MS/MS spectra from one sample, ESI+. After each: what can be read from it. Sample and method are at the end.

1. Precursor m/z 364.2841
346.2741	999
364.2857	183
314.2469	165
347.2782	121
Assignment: C22H38NO3+; most likely C22H37NO3 as [M+H]+. No structure assigned. Observed at 5.7 min.
Peaks: 364.2857 C22H38NO3+ (precursor) | 346.2741 C22H36NO2+ | 314.2469 C21H32NO+

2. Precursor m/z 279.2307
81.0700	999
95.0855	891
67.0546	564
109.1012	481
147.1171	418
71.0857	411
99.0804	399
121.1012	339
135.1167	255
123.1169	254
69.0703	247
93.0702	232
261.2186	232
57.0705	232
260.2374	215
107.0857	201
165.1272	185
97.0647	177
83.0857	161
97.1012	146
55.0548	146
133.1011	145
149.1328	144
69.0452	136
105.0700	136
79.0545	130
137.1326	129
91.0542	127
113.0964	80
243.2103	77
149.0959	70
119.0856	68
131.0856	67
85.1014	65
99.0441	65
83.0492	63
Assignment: C18H32O3, seen as [M+H-H2O]+: FA 18:2;O. Observed at 5.7 min.
Peaks: 243.2103 C18H27+ | 165.1272 C11H17O+ | 149.1328 C11H17+ | 149.0959 C10H13O+ | 147.1171 C11H15+ | 137.1326 C10H17+ | 135.1167 C10H15+ | 133.1011 C10H13+ | 131.0856 C10H11+ | 123.1169 C9H15+ | 121.1012 C9H13+ | 119.0856 C9H11+ | 113.0964 C7H13O+ | 109.1012 C8H13+ | 107.0857 C8H11+ | 105.0700 C8H9+ | 99.0804 C6H11O+ | 97.1012 C7H13+ | 97.0647 C6H9O+ | 95.0855 C7H11+ | 93.0702 C7H9+ | 91.0542 C7H7+ | 85.1014 C6H13+ | 83.0857 C6H11+ | 83.0492 C5H7O+ | 81.0700 C6H9+ | 79.0545 C6H7+ | 71.0857 C5H11+ | 69.0703 C5H9+ | 67.0546 C5H7+ | 57.0705 C4H9+ | 55.0548 C4H7+

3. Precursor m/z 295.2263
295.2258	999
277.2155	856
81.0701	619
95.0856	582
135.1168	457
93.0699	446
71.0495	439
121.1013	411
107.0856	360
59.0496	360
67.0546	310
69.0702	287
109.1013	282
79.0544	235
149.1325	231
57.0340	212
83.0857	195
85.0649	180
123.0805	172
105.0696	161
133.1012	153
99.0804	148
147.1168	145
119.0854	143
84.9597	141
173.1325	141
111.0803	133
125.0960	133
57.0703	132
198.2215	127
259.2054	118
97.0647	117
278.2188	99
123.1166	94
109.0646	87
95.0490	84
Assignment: Ion formula C18H31O3+; adduct and structure open. Observed at 5.7 min.
Peaks: 295.2258 C18H31O3+ (precursor) | 277.2155 C18H29O2+ | 259.2054 C18H27O+ | 149.1325 C11H17+ | 147.1168 C11H15+ | 135.1168 C10H15+ | 133.1012 C10H13+ | 125.0960 C8H13O+ | 123.1166 C9H15+ | 123.0805 C8H11O+ | 121.1013 C9H13+ | 119.0854 C9H11+ | 111.0803 C7H11O+ | 109.1013 C8H13+ | 109.0646 C7H9O+ | 107.0856 C8H11+ | 105.0696 C8H9+ | 99.0804 C6H11O+ | 97.0647 C6H9O+ | 95.0856 C7H11+ | 95.0490 C6H7O+ | 93.0699 C7H9+ | 85.0649 C5H9O+ | 83.0857 C6H11+ | 81.0701 C6H9+ | 79.0544 C6H7+ | 71.0495 C4H7O+ | 69.0702 C5H9+ | 67.0546 C5H7+ | 59.0496 C3H7O+ | 57.0703 C4H9+ | 57.0340 C3H5O+

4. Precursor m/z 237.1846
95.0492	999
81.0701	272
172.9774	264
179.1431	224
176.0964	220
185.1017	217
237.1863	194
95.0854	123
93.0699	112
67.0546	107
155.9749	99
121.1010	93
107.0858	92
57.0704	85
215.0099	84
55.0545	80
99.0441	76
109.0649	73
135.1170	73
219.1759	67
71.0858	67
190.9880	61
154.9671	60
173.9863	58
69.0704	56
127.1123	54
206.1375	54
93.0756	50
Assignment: Ion formula C15H25O2+; adduct and structure open. Observed at 5.8 min.
Peaks: 237.1863 C15H25O2+ (precursor) | 179.1431 C12H19O+ | 135.1170 C10H15+ | 127.1123 C8H15O+ | 121.1010 C9H13+ | 109.0649 C7H9O+ | 107.0858 C8H11+ | 99.0441 C5H7O2+ | 95.0854 C7H11+ | 95.0492 C6H7O+ | 93.0699 C7H9+ | 81.0701 C6H9+ | 71.0858 C5H11+ | 69.0704 C5H9+ | 67.0546 C5H7+ | 57.0704 C4H9+ | 55.0545 C4H7+

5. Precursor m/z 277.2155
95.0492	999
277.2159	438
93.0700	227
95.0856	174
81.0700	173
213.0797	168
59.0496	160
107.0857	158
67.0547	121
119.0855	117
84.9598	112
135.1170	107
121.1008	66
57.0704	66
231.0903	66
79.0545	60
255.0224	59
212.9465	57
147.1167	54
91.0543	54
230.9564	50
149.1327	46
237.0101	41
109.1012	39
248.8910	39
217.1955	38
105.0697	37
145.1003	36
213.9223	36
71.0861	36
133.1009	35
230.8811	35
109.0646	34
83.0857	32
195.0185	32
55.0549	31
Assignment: Ion formula C18H29O2+; adduct and structure open. Observed at 5.8 min.
Peaks: 277.2159 C18H29O2+ (precursor) | 149.1327 C11H17+ | 147.1167 C11H15+ | 135.1170 C10H15+ | 121.1008 C9H13+ | 119.0855 C9H11+ | 107.0857 C8H11+ | 95.0856 C7H11+ | 95.0492 C6H7O+ | 93.0700 C7H9+ | 91.0543 C7H7+ | 81.0700 C6H9+ | 79.0545 C6H7+ | 67.0547 C5H7+ | 59.0496 C3H7O+ | 57.0704 C4H9+

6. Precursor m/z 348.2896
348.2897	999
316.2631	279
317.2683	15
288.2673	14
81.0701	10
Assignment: Ion formula C22H38NO2+; adduct and structure open. Observed at 5.9 min.
Peaks: 348.2897 C22H38NO2+ (precursor) | 316.2631 C21H34NO+ | 288.2673 C20H34N+

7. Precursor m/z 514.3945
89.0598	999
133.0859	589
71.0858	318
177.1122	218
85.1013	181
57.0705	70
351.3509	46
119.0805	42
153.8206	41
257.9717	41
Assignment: C25H56NO9+; most likely C25H52O9 as [M+NH4]+. No structure assigned. Observed at 6.0 min.
Candidates for C25H52O9 [M+NH4]+, with the chance of each: CCCCCCCCCOCCOCCOCCOCCOCCOCCOCCOCCO: 0.46 | CC(C)CCCCCCOCCOCCOCCOCCOCCOCCOCCOCCO (in silico): 0.03 | other: 0.51
Peaks: 177.1122 C8H17O4+ | 133.0859 C6H13O3+ | 89.0598 C4H9O2+ | 85.1013 C6H13+ | 71.0858 C5H11+ | 57.0705 C4H9+

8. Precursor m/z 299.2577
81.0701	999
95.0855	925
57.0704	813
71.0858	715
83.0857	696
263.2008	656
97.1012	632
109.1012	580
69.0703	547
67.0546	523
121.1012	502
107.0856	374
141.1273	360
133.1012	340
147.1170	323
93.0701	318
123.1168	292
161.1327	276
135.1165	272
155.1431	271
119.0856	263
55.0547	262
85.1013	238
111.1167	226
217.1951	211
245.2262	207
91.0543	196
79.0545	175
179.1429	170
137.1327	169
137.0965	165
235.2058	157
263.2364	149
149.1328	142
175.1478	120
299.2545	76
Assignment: Ion formula C18H35O3+; adduct and structure open. Observed at 6.0 min.
Peaks: 263.2364 C18H31O+ | 245.2262 C18H29+ | 235.2058 C16H27O+ | 217.1951 C16H25+ | 161.1327 C12H17+ | 155.1431 C10H19O+ | 149.1328 C11H17+ | 147.1170 C11H15+ | 141.1273 C9H17O+ | 137.1327 C10H17+ | 137.0965 C9H13O+ | 135.1165 C10H15+ | 133.1012 C10H13+ | 123.1168 C9H15+ | 121.1012 C9H13+ | 119.0856 C9H11+ | 111.1167 C8H15+ | 109.1012 C8H13+ | 107.0856 C8H11+ | 97.1012 C7H13+ | 95.0855 C7H11+ | 93.0701 C7H9+ | 91.0543 C7H7+ | 85.1013 C6H13+ | 83.0857 C6H11+ | 81.0701 C6H9+ | 79.0545 C6H7+ | 71.0858 C5H11+ | 69.0703 C5H9+ | 67.0546 C5H7+ | 57.0704 C4H9+ | 55.0547 C4H7+

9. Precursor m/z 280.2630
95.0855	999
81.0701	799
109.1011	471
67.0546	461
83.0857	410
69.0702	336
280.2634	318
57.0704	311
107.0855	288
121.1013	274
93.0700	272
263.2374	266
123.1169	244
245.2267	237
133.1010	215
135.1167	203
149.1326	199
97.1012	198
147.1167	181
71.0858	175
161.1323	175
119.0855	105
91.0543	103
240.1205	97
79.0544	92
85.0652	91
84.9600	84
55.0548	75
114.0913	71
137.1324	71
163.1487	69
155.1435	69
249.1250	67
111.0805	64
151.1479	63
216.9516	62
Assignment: Ion formula C18H34NO+; adduct and structure open. Observed at 6.0 min.
Peaks: 280.2634 C18H34NO+ (precursor) | 263.2374 C18H31O+ | 245.2267 C18H29+ | 163.1487 C12H19+ | 155.1435 C10H19O+ | 151.1479 C11H19+ | 149.1326 C11H17+ | 147.1167 C11H15+ | 137.1324 C10H17+ | 135.1167 C10H15+ | 133.1010 C10H13+ | 123.1169 C9H15+ | 121.1013 C9H13+ | 119.0855 C9H11+ | 114.0913 C6H12NO+ | 111.0805 C7H11O+ | 109.1011 C8H13+ | 107.0855 C8H11+ | 97.1012 C7H13+ | 95.0855 C7H11+ | 93.0700 C7H9+ | 91.0543 C7H7+ | 85.0652 C5H9O+ | 83.0857 C6H11+ | 81.0701 C6H9+ | 79.0544 C6H7+ | 71.0858 C5H11+ | 69.0702 C5H9+ | 67.0546 C5H7+ | 57.0704 C4H9+ | 55.0548 C4H7+

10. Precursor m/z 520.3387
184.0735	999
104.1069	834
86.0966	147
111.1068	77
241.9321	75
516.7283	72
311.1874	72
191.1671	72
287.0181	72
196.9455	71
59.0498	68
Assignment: LPC 18:2, C26H50NO7P, [M+H]+; lysophosphatidylcholine by its class-specific fragments. Observed at 6.1 min.
Peaks: 184.0735 C5H15NO4P+ | 104.1069 C5H14NO+ | 86.0966 C5H12N+ | 59.0498 C3H7O+

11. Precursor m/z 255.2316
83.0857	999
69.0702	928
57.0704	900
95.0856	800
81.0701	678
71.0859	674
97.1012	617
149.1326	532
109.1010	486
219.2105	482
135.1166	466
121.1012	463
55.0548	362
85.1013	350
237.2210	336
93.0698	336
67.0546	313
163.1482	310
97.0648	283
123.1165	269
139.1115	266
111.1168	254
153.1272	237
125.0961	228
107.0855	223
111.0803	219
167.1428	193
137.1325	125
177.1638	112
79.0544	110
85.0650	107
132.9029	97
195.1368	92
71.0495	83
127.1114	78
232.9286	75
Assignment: Ion formula C16H31O2+; adduct and structure open. Observed at 6.1 min.
Peaks: 237.2210 C16H29O+ | 219.2105 C16H27+ | 177.1638 C13H21+ | 167.1428 C11H19O+ | 153.1272 C10H17O+ | 139.1115 C9H15O+ | 137.1325 C10H17+ | 135.1166 C10H15+ | 127.1114 C8H15O+ | 125.0961 C8H13O+ | 123.1165 C9H15+ | 121.1012 C9H13+ | 111.1168 C8H15+ | 111.0803 C7H11O+ | 109.1010 C8H13+ | 107.0855 C8H11+ | 97.1012 C7H13+ | 97.0648 C6H9O+ | 95.0856 C7H11+ | 93.0698 C7H9+ | 85.1013 C6H13+ | 85.0650 C5H9O+ | 83.0857 C6H11+ | 81.0701 C6H9+ | 79.0544 C6H7+ | 71.0859 C5H11+ | 71.0495 C4H7O+ | 69.0702 C5H9+ | 67.0546 C5H7+ | 57.0704 C4H9+ | 55.0548 C4H7+

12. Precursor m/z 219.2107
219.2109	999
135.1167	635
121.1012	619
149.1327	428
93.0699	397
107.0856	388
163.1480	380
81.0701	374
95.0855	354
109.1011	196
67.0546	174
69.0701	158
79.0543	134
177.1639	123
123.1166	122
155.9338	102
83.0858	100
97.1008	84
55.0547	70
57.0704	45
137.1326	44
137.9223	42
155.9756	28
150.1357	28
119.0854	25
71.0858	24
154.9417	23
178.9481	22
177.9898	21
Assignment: Ion formula C16H27+; adduct and structure open. Observed at 6.1 min.
Peaks: 219.2109 C16H27+ (precursor) | 177.1639 C13H21+ | 163.1480 C12H19+ | 149.1327 C11H17+ | 137.1326 C10H17+ | 135.1167 C10H15+ | 123.1166 C9H15+ | 121.1012 C9H13+ | 109.1011 C8H13+ | 107.0856 C8H11+ | 97.1008 C7H13+ | 95.0855 C7H11+ | 93.0699 C7H9+ | 83.0858 C6H11+ | 81.0701 C6H9+ | 79.0543 C6H7+ | 69.0701 C5H9+ | 67.0546 C5H7+ | 57.0704 C4H9+ | 55.0547 C4H7+

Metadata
Acquired on: Q Exactive
Run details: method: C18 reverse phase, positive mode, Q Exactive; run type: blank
Title: ONR Primary - plasma
MassIVE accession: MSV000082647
